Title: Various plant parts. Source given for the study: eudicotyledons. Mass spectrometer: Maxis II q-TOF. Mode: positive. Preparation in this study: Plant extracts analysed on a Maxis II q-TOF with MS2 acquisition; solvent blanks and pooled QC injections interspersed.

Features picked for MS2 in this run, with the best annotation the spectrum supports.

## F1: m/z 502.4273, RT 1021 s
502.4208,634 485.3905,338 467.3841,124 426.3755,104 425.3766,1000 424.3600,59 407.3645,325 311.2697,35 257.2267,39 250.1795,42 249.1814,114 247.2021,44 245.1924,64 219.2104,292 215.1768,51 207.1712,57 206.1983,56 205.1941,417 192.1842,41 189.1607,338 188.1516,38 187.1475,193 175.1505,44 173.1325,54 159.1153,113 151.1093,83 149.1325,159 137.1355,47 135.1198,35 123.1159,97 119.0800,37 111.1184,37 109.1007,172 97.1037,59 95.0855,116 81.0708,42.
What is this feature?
C32H56NO3+; most likely C32H52O3 as [M+NH4]+. No structure assigned. Class: Prenol lipids.
Peak formulas, by exact mass: 502.4208 precursor; 467.3841 C32H51O2+ (H2O + NH3 lost); 426.3755 C29H48NO+ (C3H8O2 lost); 425.3766 C30H49O+ (C2H7NO2 lost); 424.3600 C29H46NO+ (C3H10O2 lost); 407.3645 C30H47+ (C2H9NO3 lost); 250.1795 C15H24NO2+; 249.1814 C16H25O2+; 245.1924 C17H25O+; 219.2104 C16H27+; 215.1768 C16H23+; 205.1941 C15H25+; 187.1475 C14H19+; 173.1325 C13H17+; 159.1153 C12H15+; 109.1007 C8H13+; 95.0855 C7H11+; 81.0708 C6H9+

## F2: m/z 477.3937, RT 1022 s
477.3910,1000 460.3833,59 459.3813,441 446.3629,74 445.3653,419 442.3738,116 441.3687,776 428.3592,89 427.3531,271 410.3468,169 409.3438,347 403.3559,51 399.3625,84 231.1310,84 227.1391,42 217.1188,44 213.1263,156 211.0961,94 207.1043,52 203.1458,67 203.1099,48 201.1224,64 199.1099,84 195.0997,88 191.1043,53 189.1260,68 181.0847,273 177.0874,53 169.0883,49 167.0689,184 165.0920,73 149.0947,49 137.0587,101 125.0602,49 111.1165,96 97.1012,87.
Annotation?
Ion formula C30H53O4+; adduct and structure open. Class: Prenol lipids.
Peak formulas, by exact mass: 477.3910 precursor; 459.3813 C30H51O3+ (H2O lost); 445.3653 C29H49O3+ (CH4O lost); 441.3687 C30H49O2+ (2 H2O lost); 427.3531 C29H47O2+ (CH6O2 lost); 409.3438 C29H45O+ (CH8O3 lost); 403.3559 C27H47O2+ (C3H6O2 lost); 399.3625 C28H47O+ (C2H6O3 lost); 213.1263 C15H17O+; 211.0961 C11H15O4+; 199.1099 C14H15O+; 195.0997 C11H15O3+; 191.1043 C12H15O2+; 189.1260 C13H17O+; 181.0847 C10H13O3+; 167.0689 C9H11O3+; 165.0920 C10H13O2+; 149.0947 C10H13O+; 137.0587 C8H9O2+; 125.0602 C7H9O2+; 111.1165 C8H15+; 97.1012 C7H13+

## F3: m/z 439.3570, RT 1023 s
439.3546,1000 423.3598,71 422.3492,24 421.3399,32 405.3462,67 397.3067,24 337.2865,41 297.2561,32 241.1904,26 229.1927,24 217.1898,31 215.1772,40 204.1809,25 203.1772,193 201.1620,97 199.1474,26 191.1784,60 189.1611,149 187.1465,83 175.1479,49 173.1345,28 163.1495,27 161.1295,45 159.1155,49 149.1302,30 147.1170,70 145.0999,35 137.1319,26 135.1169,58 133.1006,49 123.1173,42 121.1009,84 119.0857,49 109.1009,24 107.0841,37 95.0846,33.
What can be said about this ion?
Ion formula C30H47O2+; adduct and structure open.
Peak formulas, by exact mass: 439.3546 precursor; 397.3067 C27H41O2+ (C3H6 lost); 337.2865 C25H37+; 297.2561 C22H33+; 229.1927 C17H25+; 215.1772 C16H23+; 201.1620 C15H21+; 199.1474 C15H19+; 187.1465 C14H19+; 175.1479 C13H19+; 159.1155 C12H15+; 147.1170 C11H15+; 145.0999 C11H13+; 137.1319 C10H17+; 133.1006 C10H13+; 119.0857 C9H11+; 109.1009 C8H13+; 107.0841 C8H11+; 95.0846 C7H11+

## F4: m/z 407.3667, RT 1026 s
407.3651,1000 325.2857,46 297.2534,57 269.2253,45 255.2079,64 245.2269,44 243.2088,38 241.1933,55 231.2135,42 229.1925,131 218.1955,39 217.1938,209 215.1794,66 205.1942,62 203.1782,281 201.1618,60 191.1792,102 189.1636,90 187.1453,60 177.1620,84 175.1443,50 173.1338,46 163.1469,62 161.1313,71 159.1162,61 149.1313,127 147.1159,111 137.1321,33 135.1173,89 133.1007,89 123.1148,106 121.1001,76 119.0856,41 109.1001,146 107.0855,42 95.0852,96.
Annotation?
Ion formula C30H47+; adduct and structure open.
Peak formulas, by exact mass: 407.3651 precursor; 325.2857 C24H37+ (C6H10 lost); 269.2253 C20H29+; 255.2079 C19H27+; 245.2269 C18H29+; 243.2088 C18H27+; 241.1933 C18H25+; 229.1925 C17H25+; 217.1938 C16H25+; 215.1794 C16H23+; 205.1942 C15H25+; 201.1618 C15H21+; 177.1620 C13H21+; 173.1338 C13H17+; 159.1162 C12H15+; 147.1159 C11H15+; 137.1321 C10H17+; 133.1007 C10H13+; 119.0856 C9H11+; 109.1001 C8H13+; 107.0855 C8H11+; 95.0852 C7H11+
Possible structures for C30H50O2 [M+H-2H2O]+ (probability): Betulin, C=C(C)C1CCC2(CO)CCC3(C)C(CCC4C5(C)CCC(O)C(C)(C)C5CCC43C)C12, p=0.13; other, p=0.87

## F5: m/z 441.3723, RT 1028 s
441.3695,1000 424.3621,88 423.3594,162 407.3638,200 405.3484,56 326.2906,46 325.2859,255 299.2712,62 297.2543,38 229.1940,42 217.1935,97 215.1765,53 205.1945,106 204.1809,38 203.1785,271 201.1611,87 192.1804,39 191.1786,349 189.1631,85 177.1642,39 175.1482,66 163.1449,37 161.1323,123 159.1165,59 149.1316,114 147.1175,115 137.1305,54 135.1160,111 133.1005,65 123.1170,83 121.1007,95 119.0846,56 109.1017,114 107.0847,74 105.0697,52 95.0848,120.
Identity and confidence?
Ion formula C30H49O2+; adduct and structure open. Class: Prenol lipids.
Peak formulas, by exact mass: 441.3695 precursor; 423.3594 C30H47O+ (H2O lost); 405.3484 C30H45+ (2 H2O lost); 325.2859 C24H37+; 299.2712 C22H35+; 297.2543 C22H33+; 229.1940 C17H25+; 217.1935 C16H25+; 215.1765 C16H23+; 205.1945 C15H25+; 201.1611 C15H21+; 177.1642 C13H21+; 175.1482 C13H19+; 159.1165 C12H15+; 147.1175 C11H15+; 137.1305 C10H17+; 133.1005 C10H13+; 119.0846 C9H11+; 109.1017 C8H13+; 107.0847 C8H11+; 105.0697 C8H9+; 95.0848 C7H11+

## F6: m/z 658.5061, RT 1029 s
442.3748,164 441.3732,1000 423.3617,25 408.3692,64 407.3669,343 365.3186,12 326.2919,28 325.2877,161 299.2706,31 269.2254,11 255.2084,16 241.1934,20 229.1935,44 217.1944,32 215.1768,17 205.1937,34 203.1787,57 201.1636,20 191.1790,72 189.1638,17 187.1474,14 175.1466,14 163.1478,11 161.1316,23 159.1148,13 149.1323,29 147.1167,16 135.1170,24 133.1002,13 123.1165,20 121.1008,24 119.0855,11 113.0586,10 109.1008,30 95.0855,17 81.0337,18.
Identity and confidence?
C40H68NO6+; most likely C40H64O6 as [M+NH4]+. No structure assigned.
Peak formulas, by exact mass: 441.3732 C30H49O2+; 407.3669 C30H47+; 325.2877 C24H37+; 229.1935 C17H25+

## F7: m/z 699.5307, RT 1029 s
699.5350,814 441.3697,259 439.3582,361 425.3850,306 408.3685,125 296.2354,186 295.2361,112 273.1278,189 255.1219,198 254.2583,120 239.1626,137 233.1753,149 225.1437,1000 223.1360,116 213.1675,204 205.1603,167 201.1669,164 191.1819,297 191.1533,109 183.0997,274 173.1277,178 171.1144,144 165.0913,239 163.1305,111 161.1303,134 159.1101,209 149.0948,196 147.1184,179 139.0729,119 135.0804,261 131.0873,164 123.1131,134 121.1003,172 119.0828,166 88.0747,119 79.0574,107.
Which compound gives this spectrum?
Ion formula C42H71N2O6+; adduct and structure open. This ion alone may not settle the call.
Peak formulas, by exact mass: 699.5350 precursor; 439.3582 C30H47O2+; 296.2354 C21H30N+; 295.2361 C17H31N2O2+; 273.1278 C20H17O+; 255.1219 C13H19O5+; 239.1626 C14H23O3+; 233.1753 C12H25O4+; 225.1437 C8H21N2O5+; 205.1603 C14H21O+; 191.1533 C12H19N2+; 183.0997 C10H15O3+; 173.1277 C8H17N2O2+; 171.1144 C8H15N2O2+; 165.0913 C10H13O2+; 149.0948 C10H13O+; 147.1184 C11H15+; 139.0729 C3H11N2O4+; 135.0804 C9H11O+; 119.0828 C4H11N2O2+; 88.0747 C4H10NO+

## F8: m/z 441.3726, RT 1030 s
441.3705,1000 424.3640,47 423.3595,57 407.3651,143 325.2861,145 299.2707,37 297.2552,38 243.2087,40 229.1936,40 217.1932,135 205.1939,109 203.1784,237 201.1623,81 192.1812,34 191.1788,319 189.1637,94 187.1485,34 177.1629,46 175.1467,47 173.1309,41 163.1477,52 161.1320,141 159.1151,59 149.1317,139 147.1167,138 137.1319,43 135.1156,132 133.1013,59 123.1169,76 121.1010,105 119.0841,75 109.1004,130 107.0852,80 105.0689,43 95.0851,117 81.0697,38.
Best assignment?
Ion formula C30H49O2+; adduct and structure open. Class: Prenol lipids.
Peak formulas, by exact mass: 441.3705 precursor; 423.3595 C30H47O+ (H2O lost); 325.2861 C24H37+; 299.2707 C22H35+; 297.2552 C22H33+; 243.2087 C18H27+; 229.1936 C17H25+; 217.1932 C16H25+; 205.1939 C15H25+; 201.1623 C15H21+; 187.1485 C14H19+; 177.1629 C13H21+; 175.1467 C13H19+; 173.1309 C13H17+; 159.1151 C12H15+; 147.1167 C11H15+; 137.1319 C10H17+; 133.1013 C10H13+; 119.0841 C9H11+; 109.1004 C8H13+; 107.0852 C8H11+; 105.0689 C8H9+; 95.0851 C7H11+; 81.0697 C6H9+

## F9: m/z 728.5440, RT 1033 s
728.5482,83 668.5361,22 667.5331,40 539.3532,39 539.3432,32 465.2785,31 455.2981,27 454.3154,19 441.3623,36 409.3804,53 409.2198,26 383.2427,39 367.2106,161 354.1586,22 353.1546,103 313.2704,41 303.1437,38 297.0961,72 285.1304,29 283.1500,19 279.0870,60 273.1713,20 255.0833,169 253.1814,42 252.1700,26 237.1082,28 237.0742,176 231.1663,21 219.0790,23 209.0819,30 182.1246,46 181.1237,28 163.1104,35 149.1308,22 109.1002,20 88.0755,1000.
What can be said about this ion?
No annotation.

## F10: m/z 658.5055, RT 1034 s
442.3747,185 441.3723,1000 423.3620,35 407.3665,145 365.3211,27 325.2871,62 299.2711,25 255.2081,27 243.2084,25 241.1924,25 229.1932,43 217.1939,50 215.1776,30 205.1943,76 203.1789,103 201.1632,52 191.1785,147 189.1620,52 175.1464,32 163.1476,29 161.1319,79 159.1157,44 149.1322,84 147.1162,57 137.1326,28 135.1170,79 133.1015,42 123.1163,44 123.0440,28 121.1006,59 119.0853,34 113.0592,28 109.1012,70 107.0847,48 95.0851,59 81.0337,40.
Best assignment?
C40H68NO6+; most likely C40H64O6 as [M+NH4]+. No structure assigned.
Peak formulas, by exact mass: 441.3723 C30H49O2+; 407.3665 C30H47+; 325.2871 C24H37+; 229.1932 C17H25+; 217.1939 C16H25+; 205.1943 C15H25+; 201.1632 C15H21+; 159.1157 C12H15+; 147.1162 C11H15+; 133.1015 C10H13+; 109.1012 C8H13+; 107.0847 C8H11+; 95.0851 C7H11+; 81.0337 C5H5O+

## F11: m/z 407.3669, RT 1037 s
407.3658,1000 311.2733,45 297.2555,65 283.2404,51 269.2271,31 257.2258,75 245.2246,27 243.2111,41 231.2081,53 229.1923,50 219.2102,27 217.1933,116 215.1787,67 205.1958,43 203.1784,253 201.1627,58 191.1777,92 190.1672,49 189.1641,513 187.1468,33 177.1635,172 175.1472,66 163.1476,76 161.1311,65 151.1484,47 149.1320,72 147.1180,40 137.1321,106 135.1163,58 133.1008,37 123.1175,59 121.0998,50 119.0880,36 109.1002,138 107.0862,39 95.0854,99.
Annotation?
Ion formula C30H47+; adduct and structure open.
Peak formulas, by exact mass: 407.3658 precursor; 311.2733 C23H35+ (C7H12 lost); 297.2555 C22H33+; 283.2404 C21H31+; 269.2271 C20H29+; 257.2258 C19H29+; 245.2246 C18H29+; 243.2111 C18H27+; 231.2081 C17H27+; 229.1923 C17H25+; 219.2102 C16H27+; 217.1933 C16H25+; 215.1787 C16H23+; 205.1958 C15H25+; 201.1627 C15H21+; 187.1468 C14H19+; 177.1635 C13H21+; 175.1472 C13H19+; 151.1484 C11H19+; 147.1180 C11H15+; 137.1321 C10H17+; 133.1008 C10H13+; 109.1002 C8H13+; 107.0862 C8H11+; 95.0854 C7H11+
Possible structures for C30H50O2 [M+H-2H2O]+ (probability): Betulin, C=C(C)C1CCC2(CO)CCC3(C)C(CCC4C5(C)CCC(O)C(C)(C)C5CCC43C)C12, p=0.13; other, p=0.87

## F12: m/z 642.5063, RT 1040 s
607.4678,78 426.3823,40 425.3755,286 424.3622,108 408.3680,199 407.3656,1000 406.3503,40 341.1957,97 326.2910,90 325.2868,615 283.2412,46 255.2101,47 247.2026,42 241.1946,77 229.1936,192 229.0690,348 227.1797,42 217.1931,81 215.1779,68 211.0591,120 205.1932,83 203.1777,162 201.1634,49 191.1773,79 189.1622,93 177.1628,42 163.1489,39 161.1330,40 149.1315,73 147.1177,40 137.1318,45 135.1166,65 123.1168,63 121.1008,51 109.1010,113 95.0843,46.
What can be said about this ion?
C40H68NO5+; most likely C40H64O5 as [M+NH4]+. No structure assigned.
Peak formulas, by exact mass: 607.4678 C40H63O4+ (H2O + NH3 lost); 425.3755 C30H49O+; 407.3656 C30H47+; 325.2868 C24H37+; 283.2412 C21H31+; 255.2101 C19H27+; 247.2026 C17H27O+; 241.1946 C18H25+; 229.1936 C17H25+; 227.1797 C17H23+; 217.1931 C16H25+; 215.1779 C16H23+; 211.0591 C10H11O5+; 205.1932 C15H25+; 201.1634 C15H21+; 177.1628 C13H21+; 137.1318 C10H17+; 109.1010 C8H13+; 95.0843 C7H11+
